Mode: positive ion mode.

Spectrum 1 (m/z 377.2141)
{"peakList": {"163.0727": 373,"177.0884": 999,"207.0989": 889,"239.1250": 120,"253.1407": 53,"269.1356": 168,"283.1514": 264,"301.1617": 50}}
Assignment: [M+H]+ of C14H28N6O6; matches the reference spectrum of COCN(CO)c1nc(N(COC)COC)nc(N(COC)COC)n1. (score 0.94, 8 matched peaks). It comes off at 7.0 min.
Peak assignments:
283.1514 = C11H19N6O3+ (loss of C3H10O3)
253.1407 = C9H21N2O6+ (loss of C5H8N4)
239.1250 = C8H19N2O6+ (loss of C6H10N4)

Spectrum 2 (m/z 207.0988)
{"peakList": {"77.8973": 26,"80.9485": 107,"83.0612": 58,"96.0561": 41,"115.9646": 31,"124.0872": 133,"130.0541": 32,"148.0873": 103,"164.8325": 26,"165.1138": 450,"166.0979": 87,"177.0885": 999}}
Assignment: Ion formula C8H11N6O+; adduct and structure open. May be an in-source fragment. Estimated probability 0.92. It comes off at 7.0 min.
Peak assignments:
177.0885 = C7H9N6+ (loss of CH2O)
124.0872 = C6H10N3+ (loss of C2HN3O)
96.0561 = C4H6N3+ (loss of C4H5N3O)
83.0612 = C4H7N2+ (loss of C4H4N4O)

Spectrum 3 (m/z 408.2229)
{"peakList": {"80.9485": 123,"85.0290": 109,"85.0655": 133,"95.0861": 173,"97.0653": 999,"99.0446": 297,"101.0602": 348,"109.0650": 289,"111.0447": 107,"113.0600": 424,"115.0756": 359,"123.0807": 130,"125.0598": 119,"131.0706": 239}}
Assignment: Likely formula C18H30O9 ([M+NH4]+, ion C18H34NO9+). Estimated probability 0.93. It comes off at 7.2 min.
Peak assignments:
131.0706 = C6H11O3+
125.0598 = C7H9O2+
123.0807 = C8H11O+
115.0756 = C6H11O2+
113.0600 = C6H9O2+
111.0447 = C6H7O2+
109.0650 = C7H9O+
101.0602 = C5H9O2+
99.0446 = C5H7O2+
97.0653 = C6H9O+
95.0861 = C7H11+
85.0655 = C5H9O+
85.0290 = C4H5O2+

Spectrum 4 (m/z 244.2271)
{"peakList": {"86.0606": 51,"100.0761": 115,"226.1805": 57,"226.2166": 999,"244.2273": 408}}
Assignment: Likely formula C14H29NO2 ([M+H]+, ion C14H30NO2+). Estimated probability 0.85. It comes off at 7.6 min.
Peak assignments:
244.2273 = C14H30NO2+ (precursor)
226.2166 = C14H28NO+ (loss of H2O)
100.0761 = C5H10NO+ (loss of C9H20O)
86.0606 = C4H8NO+ (loss of C10H22O)

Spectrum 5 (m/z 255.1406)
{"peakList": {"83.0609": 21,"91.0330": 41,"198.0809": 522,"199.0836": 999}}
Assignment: Unknown. It comes off at 7.7 min.

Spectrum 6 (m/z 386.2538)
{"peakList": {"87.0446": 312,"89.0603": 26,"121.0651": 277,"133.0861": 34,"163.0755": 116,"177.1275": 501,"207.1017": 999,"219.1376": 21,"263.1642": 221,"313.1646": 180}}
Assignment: Ion formula C20H36NO6+; adduct and structure open. Likely class: Benzene and substituted derivatives. Estimated probability 1.00. It comes off at 8.8 min.
Peak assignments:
313.1646 = C16H25O6+ (loss of C4H11N)
207.1017 = C12H15O3+ (loss of C8H21NO3)
177.1275 = C12H17O+
163.0755 = C10H11O2+
121.0651 = C8H9O+
87.0446 = C4H7O2+

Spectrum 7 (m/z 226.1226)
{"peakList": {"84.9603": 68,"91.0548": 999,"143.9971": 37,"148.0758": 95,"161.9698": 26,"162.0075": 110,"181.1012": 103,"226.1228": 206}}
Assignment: Ion formula C15H16NO+; adduct and structure open. Estimated probability 1.00. It comes off at 9.0 min.
Peak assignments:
226.1228 = C15H16NO+ (precursor)
181.1012 = C14H13+ (loss of CH3NO)
148.0758 = C9H10NO+ (loss of C6H6)
91.0548 = C7H7+ (loss of C8H9NO)

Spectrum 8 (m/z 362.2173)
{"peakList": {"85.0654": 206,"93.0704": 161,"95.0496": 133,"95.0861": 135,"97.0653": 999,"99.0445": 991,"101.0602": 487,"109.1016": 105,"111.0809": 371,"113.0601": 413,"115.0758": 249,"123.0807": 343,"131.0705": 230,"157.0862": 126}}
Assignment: Ion formula C17H32NO7+; adduct and structure open. Estimated probability 0.97. It comes off at 9.3 min.
Peak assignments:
157.0862 = C8H13O3+
131.0705 = C6H11O3+
123.0807 = C8H11O+
115.0758 = C6H11O2+
113.0601 = C6H9O2+
111.0809 = C7H11O+
109.1016 = C8H13+
101.0602 = C5H9O2+
99.0445 = C5H7O2+
97.0653 = C6H9O+
95.0861 = C7H11+
95.0496 = C6H7O+
93.0704 = C7H9+
85.0654 = C5H9O+

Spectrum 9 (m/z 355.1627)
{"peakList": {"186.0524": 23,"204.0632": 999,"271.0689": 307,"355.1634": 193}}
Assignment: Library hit: Isoxaben; C18H24N2O4; [M+Na]+; n1oc(NC(=O)c2c(OC)cccc2OC)cc1C(C)(CC)CC. (Benzenoids > Benzene and substituted derivatives). It comes off at 9.8 min.
Peak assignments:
355.1634 = C18H24N2NaO4+ (precursor)
271.0689 = C12H12N2NaO4+ (loss of C6H12)
204.0632 = C9H11NNaO3+ (loss of C9H13NO)
186.0524 = C9H9NNaO2+ (loss of C9H15NO2)

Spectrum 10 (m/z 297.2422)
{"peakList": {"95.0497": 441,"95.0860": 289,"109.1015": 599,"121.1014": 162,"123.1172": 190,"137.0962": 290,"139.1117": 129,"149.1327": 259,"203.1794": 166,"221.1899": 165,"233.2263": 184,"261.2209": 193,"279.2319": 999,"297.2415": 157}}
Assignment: Likely formula C18H32O3 ([M+H]+, ion C18H33O3+). Estimated probability 0.75. It comes off at 10.2 min.
Peak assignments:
297.2415 = C18H33O3+ (precursor)
279.2319 = C18H31O2+ (loss of H2O)
233.2263 = C17H29+ (loss of CH2O2 + H2O)
221.1899 = C15H25O+ (loss of C3H8O2)
203.1794 = C15H23+ (loss of C3H10O3)
149.1327 = C11H17+ (loss of C7H16O3)
139.1117 = C9H15O+ (loss of C9H18O2)
137.0962 = C9H13O+ (loss of C9H20O2)
123.1172 = C9H15+ (loss of C9H18O3)
121.1014 = C9H13+ (loss of C9H20O3)
109.1015 = C8H13+ (loss of C10H20O3)
95.0860 = C7H11+
95.0497 = C6H7O+

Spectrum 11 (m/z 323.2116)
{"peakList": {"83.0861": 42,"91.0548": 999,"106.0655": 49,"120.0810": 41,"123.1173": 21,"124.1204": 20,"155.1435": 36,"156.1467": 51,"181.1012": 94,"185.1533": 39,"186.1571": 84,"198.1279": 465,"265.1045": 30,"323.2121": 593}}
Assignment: Likely formula C21H26N2O ([M+H]+, ion C21H27N2O+). Likely class: Benzene and substituted derivatives. Estimated probability 0.97. It comes off at 10.3 min.
Peak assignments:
323.2121 = C21H27N2O+ (precursor)
198.1279 = C14H16N+ (loss of C7H11NO)
181.1012 = C14H13+ (loss of C7H14N2O)
120.0810 = C8H10N+
106.0655 = C7H8N+
91.0548 = C7H7+
83.0861 = C6H11+
Possible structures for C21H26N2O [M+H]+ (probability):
3-Cyclohexyl-1,1-dibenzylurea, O=C(NC1CCCCC1)N(Cc1ccccc1)Cc1ccccc1, p=0.34
something else, p=0.66

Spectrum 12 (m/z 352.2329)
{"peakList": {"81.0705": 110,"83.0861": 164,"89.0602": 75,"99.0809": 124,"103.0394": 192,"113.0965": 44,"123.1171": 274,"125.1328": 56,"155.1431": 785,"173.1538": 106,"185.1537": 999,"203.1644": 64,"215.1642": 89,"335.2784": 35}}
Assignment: Likely formula C16H30O7 ([M+NH4]+, ion C16H34NO7+). Likely class: Carboxylic acids and derivatives. Estimated probability 0.99. It comes off at 10.4 min.
Peak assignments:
215.1642 = C12H23O3+ (loss of C4H11NO4)
203.1644 = C11H23O3+ (loss of C5H11NO4)
185.1537 = C11H21O2+ (loss of C5H13NO5)
173.1538 = C10H21O2+ (loss of C6H13NO5)
155.1431 = C10H19O+ (loss of C6H15NO6)
125.1328 = C9H17+
123.1171 = C9H15+
113.0965 = C7H13O+
103.0394 = C4H7O3+
99.0809 = C6H11O+
89.0602 = C4H9O2+
83.0861 = C6H11+
81.0705 = C6H9+

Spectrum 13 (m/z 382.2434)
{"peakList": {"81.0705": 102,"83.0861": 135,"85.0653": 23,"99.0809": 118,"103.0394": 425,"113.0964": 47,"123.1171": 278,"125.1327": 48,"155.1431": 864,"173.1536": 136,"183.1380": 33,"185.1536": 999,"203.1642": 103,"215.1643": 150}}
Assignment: Likely formula C17H32O8 ([M+NH4]+, ion C17H36NO8+). Estimated probability 0.96. It comes off at 10.4 min.
Peak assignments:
215.1643 = C12H23O3+ (loss of C5H13NO5)
203.1642 = C11H23O3+ (loss of C6H13NO5)
185.1536 = C11H21O2+ (loss of C6H15NO6)
173.1536 = C10H21O2+
155.1431 = C10H19O+
125.1327 = C9H17+
123.1171 = C9H15+
113.0964 = C7H13O+
103.0394 = C4H7O3+
99.0809 = C6H11O+
83.0861 = C6H11+
81.0705 = C6H9+

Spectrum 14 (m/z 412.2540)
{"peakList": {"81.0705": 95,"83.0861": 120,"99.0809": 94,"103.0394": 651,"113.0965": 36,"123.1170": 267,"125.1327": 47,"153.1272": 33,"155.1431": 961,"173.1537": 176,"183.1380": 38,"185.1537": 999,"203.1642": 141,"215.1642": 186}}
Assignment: Likely formula C18H34O9 ([M+NH4]+, ion C18H38NO9+). Estimated probability 0.96. It comes off at 10.4 min.
Peak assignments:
215.1642 = C12H23O3+ (loss of C6H15NO6)
203.1642 = C11H23O3+
185.1537 = C11H21O2+
173.1537 = C10H21O2+
155.1431 = C10H19O+
125.1327 = C9H17+
123.1170 = C9H15+
103.0394 = C4H7O3+
99.0809 = C6H11O+
83.0861 = C6H11+
81.0705 = C6H9+

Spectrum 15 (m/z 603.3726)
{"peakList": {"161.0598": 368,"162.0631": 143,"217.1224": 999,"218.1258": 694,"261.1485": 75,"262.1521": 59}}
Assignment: Not annotated. It comes off at 10.7 min.

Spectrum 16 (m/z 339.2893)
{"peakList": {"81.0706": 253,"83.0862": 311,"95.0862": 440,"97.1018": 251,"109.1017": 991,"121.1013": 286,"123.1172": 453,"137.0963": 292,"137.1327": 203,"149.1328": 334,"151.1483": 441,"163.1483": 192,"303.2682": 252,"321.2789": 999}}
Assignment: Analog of Lactobacillic acid (CCCCCCC1CC1CCCCCCCCCC(=O)O); mass difference +42.0106, +C2H2O. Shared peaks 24, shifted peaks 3. Ion C21H39O3+, neutral C21H38O3. The formula is firmer than the structure. It comes off at 10.8 min.
Peak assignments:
321.2789 = C21H37O2+ (loss of H2O)
163.1483 = C12H19+ (loss of C9H20O3)
151.1483 = C11H19+ (loss of C10H20O3)
149.1328 = C11H17+ (loss of C10H22O3)
137.1327 = C10H17+
137.0963 = C9H13O+
123.1172 = C9H15+
121.1013 = C9H13+
109.1017 = C8H13+
97.1018 = C7H13+
95.0862 = C7H11+
83.0862 = C6H11+
81.0706 = C6H9+

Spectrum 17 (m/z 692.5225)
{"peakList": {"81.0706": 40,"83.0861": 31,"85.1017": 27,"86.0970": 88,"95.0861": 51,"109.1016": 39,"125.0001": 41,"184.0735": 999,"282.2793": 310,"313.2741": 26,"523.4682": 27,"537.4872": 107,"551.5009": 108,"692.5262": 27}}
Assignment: Ion formula C37H75NO8P+; adduct and structure open. Likely class: Glycerophospholipids. Estimated probability 1.00. It comes off at 10.9 min.
Peak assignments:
692.5262 = C37H75NO8P+ (precursor)
282.2793 = C18H36NO+
184.0735 = C5H15NO4P+
125.0001 = C2H6O4P+
95.0861 = C7H11+
86.0970 = C5H12N+
81.0706 = C6H9+

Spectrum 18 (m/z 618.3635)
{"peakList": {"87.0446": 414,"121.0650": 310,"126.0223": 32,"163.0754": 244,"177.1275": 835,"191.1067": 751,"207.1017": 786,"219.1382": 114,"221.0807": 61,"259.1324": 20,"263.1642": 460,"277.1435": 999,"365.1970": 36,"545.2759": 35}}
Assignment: Likely formula C34H48O9 ([M+NH4]+, ion C34H52NO9+). Estimated probability 0.93. It comes off at 10.9 min.
Peak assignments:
277.1435 = C16H21O4+
263.1642 = C16H23O3+
221.0807 = C12H13O4+
219.1382 = C14H19O2+
207.1017 = C12H15O3+
191.1067 = C12H15O2+
177.1275 = C12H17O+
163.0754 = C10H11O2+
121.0650 = C8H9O+
87.0446 = C4H7O2+

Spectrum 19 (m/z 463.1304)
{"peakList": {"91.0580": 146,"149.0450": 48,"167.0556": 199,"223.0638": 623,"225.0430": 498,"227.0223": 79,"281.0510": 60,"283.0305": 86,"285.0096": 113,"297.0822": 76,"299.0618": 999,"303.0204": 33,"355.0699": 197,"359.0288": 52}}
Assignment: Ion formula C23H22F3N2O3S+; adduct and structure open. Estimated probability 0.92. It comes off at 10.9 min.
Peak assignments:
355.0699 = C19H10F3N2O2+ (loss of C4H12OS)
299.0618 = C16H13NO3S+•
91.0580 = C4H11S+

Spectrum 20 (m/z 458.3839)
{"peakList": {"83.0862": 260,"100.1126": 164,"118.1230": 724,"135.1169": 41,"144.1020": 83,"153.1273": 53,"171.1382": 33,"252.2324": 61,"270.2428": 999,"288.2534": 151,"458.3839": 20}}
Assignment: Likely formula C26H51NO5 ([M+H]+, ion C26H52NO5+). Likely class: Fatty Acyls. Estimated probability 0.99. It comes off at 10.9 min.
Peak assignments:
458.3839 = C26H52NO5+ (precursor)
288.2534 = C16H34NO3+ (loss of C10H18O2)
270.2428 = C16H32NO2+ (loss of C10H20O3)
252.2324 = C16H30NO+
153.1273 = C10H17O+
144.1020 = C7H14NO2+
135.1169 = C10H15+
118.1230 = C6H16NO+
100.1126 = C6H14N+
83.0862 = C6H11+

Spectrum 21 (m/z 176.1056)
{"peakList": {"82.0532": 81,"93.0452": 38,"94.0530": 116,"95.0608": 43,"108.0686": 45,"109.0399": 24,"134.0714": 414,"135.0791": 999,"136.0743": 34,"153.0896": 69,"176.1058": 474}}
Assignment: No confident match or formula. It comes off at 11.0 min.

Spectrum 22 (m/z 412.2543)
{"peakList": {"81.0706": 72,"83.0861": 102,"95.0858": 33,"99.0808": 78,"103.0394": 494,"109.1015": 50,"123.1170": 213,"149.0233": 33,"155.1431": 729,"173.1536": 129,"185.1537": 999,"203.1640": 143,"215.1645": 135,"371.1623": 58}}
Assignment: Likely formula C18H34O9 ([M+NH4]+, ion C18H38NO9+). Estimated probability 0.96. It comes off at 11.0 min.
Peak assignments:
215.1645 = C12H23O3+ (loss of C6H15NO6)
203.1640 = C11H23O3+
185.1537 = C11H21O2+
173.1536 = C10H21O2+
155.1431 = C10H19O+
123.1170 = C9H15+
109.1015 = C8H13+
103.0394 = C4H7O3+
99.0808 = C6H11O+
83.0861 = C6H11+
81.0706 = C6H9+

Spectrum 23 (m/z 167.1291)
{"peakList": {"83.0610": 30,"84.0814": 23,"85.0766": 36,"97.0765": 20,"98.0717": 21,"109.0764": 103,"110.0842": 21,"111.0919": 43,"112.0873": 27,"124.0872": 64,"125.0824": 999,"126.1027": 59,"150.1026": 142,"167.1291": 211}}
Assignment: Likely formula C8H14N4 ([M+H]+, ion C8H15N4+). Estimated probability 0.89. It comes off at 11.0 min.
Peak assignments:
167.1291 = C8H15N4+ (precursor)
150.1026 = C8H12N3+ (loss of NH3)
126.1027 = C6H12N3+ (loss of C2H3N)
125.0824 = C5H9N4+ (loss of C3H6)
124.0872 = C6H10N3+ (loss of C2H5N)
111.0919 = C6H11N2+ (loss of C2H4N2)
109.0764 = C6H9N2+ (loss of C2H6N2)

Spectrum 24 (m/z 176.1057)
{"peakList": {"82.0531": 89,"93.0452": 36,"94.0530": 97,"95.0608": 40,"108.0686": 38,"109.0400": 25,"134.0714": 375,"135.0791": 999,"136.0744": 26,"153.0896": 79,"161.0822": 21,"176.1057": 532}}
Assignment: No confident match or formula. It comes off at 11.1 min.

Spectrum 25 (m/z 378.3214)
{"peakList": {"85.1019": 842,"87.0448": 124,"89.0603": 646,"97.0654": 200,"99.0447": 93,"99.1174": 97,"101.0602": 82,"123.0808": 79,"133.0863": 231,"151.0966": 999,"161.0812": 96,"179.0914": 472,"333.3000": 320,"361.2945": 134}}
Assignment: Likely formula C20H40O5 ([M+NH4]+, ion C20H44NO5+). Estimated probability 0.90. It comes off at 11.2 min.
Peak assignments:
333.3000 = C19H41O4+ (loss of CH3NO)
179.0914 = C7H15O5+ (loss of C13H29N)
161.0812 = C7H13O4+
151.0966 = C6H15O4+
123.0808 = C8H11O+
101.0602 = C5H9O2+
99.1174 = C7H15+
99.0447 = C5H7O2+
97.0654 = C6H9O+
87.0448 = C4H7O2+
85.1019 = C6H13+

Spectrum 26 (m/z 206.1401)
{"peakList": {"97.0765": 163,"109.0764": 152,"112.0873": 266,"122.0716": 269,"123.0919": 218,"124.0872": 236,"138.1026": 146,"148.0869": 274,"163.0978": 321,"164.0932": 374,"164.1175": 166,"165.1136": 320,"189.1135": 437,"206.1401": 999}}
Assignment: Ion formula C10H16N5+; adduct and structure open. Estimated probability 0.97. It comes off at 11.2 min.
Peak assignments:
206.1401 = C10H16N5+ (precursor)
189.1135 = C10H13N4+ (loss of NH3)
165.1136 = C8H13N4+ (loss of C2H3N)
164.0932 = C7H10N5+ (loss of C3H6)
163.0978 = C8H11N4+ (loss of C2H5N)
148.0869 = C8H10N3+ (loss of C2H6N2)
138.1026 = C7H12N3+ (loss of C3H4N2)
124.0872 = C6H10N3+ (loss of C4H6N2)
123.0919 = C7H11N2+ (loss of C3H5N3)
122.0716 = C6H8N3+ (loss of C4H8N2)
112.0873 = C5H10N3+ (loss of C5H6N2)
109.0764 = C6H9N2+ (loss of C4H7N3)
97.0765 = C5H9N2+ (loss of C5H7N3)

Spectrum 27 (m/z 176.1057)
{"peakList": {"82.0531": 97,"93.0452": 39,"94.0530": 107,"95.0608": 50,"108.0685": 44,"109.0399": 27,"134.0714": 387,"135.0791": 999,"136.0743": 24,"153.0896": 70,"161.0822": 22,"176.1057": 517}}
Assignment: Unassigned. It comes off at 11.3 min.

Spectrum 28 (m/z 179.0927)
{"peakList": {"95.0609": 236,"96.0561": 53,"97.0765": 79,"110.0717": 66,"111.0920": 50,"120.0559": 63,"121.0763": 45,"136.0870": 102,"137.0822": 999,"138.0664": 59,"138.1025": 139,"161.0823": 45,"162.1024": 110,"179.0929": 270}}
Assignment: Ion formula C8H11N4O+; adduct and structure open. Estimated probability 0.96. It comes off at 11.3 min.
Peak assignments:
179.0929 = C8H11N4O+ (precursor)
161.0823 = C8H9N4+ (loss of H2O)
138.0664 = C6H8N3O+ (loss of C2H3N)
137.0822 = C6H9N4+ (loss of C2H2O)
136.0870 = C7H10N3+ (loss of HNCO)
121.0763 = C7H9N2+ (loss of CH2N2O)
120.0559 = C6H6N3+ (loss of C2H5NO)
111.0920 = C6H11N2+ (loss of C2N2O)
110.0717 = C5H8N3+ (loss of C3H3NO)
97.0765 = C5H9N2+ (loss of C3H2N2O)
96.0561 = C4H6N3+ (loss of C4H5NO)
95.0609 = C5H7N2+ (loss of C3H4N2O)

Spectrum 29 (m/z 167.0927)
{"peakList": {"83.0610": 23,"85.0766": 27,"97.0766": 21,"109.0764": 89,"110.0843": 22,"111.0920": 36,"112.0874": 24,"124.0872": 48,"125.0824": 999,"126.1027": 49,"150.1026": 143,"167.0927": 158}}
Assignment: Likely formula C7H10N4O ([M+H]+, ion C7H11N4O+). Likely class: Organonitrogen compounds. Estimated probability 0.94. It comes off at 11.3 min.
Peak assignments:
167.0927 = C7H11N4O+ (precursor)
125.0824 = C5H9N4+ (loss of C2H2O)
124.0872 = C6H10N3+ (loss of HNCO)
109.0764 = C6H9N2+ (loss of CH2N2O)
Possible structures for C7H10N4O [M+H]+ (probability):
CC(=O)Nc1nc(C)nc(C)n1 (in silico), p=0.06
CC(=O)Nc1nnc(C)c(C)n1 (in silico), p=0.05
N-[6-(methylamino)pyrimidin-4-yl]acetamide, CNc1cc(NC(C)=O)ncn1, p=0.04
something else, p=0.85

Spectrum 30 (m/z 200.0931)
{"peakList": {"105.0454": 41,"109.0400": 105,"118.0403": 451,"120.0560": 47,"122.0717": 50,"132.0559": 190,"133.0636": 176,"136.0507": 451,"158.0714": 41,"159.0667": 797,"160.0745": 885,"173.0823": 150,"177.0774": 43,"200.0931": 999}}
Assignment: Ion formula C10H10N5+; adduct and structure open. Estimated probability 0.93. It comes off at 11.3 min.
Peak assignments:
200.0931 = C10H10N5+ (precursor)
173.0823 = C9H9N4+ (loss of HCN)
160.0745 = C8H8N4+•
159.0667 = C8H7N4+ (loss of C2H3N)
158.0714 = C9H8N3+ (loss of CH2N2)
133.0636 = C7H7N3+•
132.0559 = C7H6N3+ (loss of C3H4N2)
122.0717 = C6H8N3+ (loss of C4H2N2)
120.0560 = C6H6N3+ (loss of C4H4N2)
118.0403 = C6H4N3+ (loss of C4H6N2)
105.0454 = C6H5N2+ (loss of C4H5N3)

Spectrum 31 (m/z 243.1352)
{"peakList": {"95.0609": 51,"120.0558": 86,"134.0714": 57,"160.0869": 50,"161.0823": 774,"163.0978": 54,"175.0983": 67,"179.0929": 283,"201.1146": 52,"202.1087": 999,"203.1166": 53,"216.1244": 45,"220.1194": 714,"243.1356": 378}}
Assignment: Ion formula C12H15N6+; adduct and structure open. This ion alone may not settle the call. Estimated probability 0.97. It comes off at 11.3 min.
Peak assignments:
243.1356 = C12H15N6+ (precursor)
216.1244 = C11H14N5+ (loss of HCN)
202.1087 = C10H12N5+ (loss of C2H3N)
201.1146 = C11H13N4+ (loss of CH2N2)
175.0983 = C9H11N4+ (loss of C3H4N2)
163.0978 = C8H11N4+ (loss of C4H4N2)
161.0823 = C8H9N4+ (loss of C4H6N2)
160.0869 = C9H10N3+ (loss of C3H5N3)
134.0714 = C7H8N3+ (loss of C5H7N3)
120.0558 = C6H6N3+ (loss of C6H9N3)
95.0609 = C5H7N2+ (loss of C7H8N4)

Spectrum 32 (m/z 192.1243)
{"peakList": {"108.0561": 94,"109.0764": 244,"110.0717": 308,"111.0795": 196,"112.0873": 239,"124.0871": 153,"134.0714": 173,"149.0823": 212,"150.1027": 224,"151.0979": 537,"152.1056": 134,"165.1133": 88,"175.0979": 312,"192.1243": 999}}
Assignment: Ion formula C9H14N5+; adduct and structure open. Estimated probability 1.00. It comes off at 11.4 min.
Peak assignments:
192.1243 = C9H14N5+ (precursor)
175.0979 = C9H11N4+ (loss of NH3)
165.1133 = C8H13N4+ (loss of HCN)
152.1056 = C7H12N4+•
151.0979 = C7H11N4+ (loss of C2H3N)
150.1027 = C8H12N3+ (loss of CH2N2)
149.0823 = C7H9N4+ (loss of C2H5N)
134.0714 = C7H8N3+ (loss of C2H6N2)
124.0871 = C6H10N3+ (loss of C3H4N2)
112.0873 = C5H10N3+ (loss of C4H4N2)
110.0717 = C5H8N3+ (loss of C4H6N2)
109.0764 = C6H9N2+ (loss of C3H5N3)
108.0561 = C5H6N3+ (loss of C4H8N2)

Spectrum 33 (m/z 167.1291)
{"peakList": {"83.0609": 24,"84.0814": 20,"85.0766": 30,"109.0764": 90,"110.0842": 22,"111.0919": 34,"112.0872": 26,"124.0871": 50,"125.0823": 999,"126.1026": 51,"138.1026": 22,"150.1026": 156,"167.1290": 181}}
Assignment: Likely formula C8H14N4 ([M+H]+, ion C8H15N4+). Estimated probability 0.89. It comes off at 11.4 min.
Peak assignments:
167.1290 = C8H15N4+ (precursor)
150.1026 = C8H12N3+ (loss of NH3)
126.1026 = C6H12N3+ (loss of C2H3N)
125.0823 = C5H9N4+ (loss of C3H6)
124.0871 = C6H10N3+ (loss of C2H5N)
109.0764 = C6H9N2+ (loss of C2H6N2)
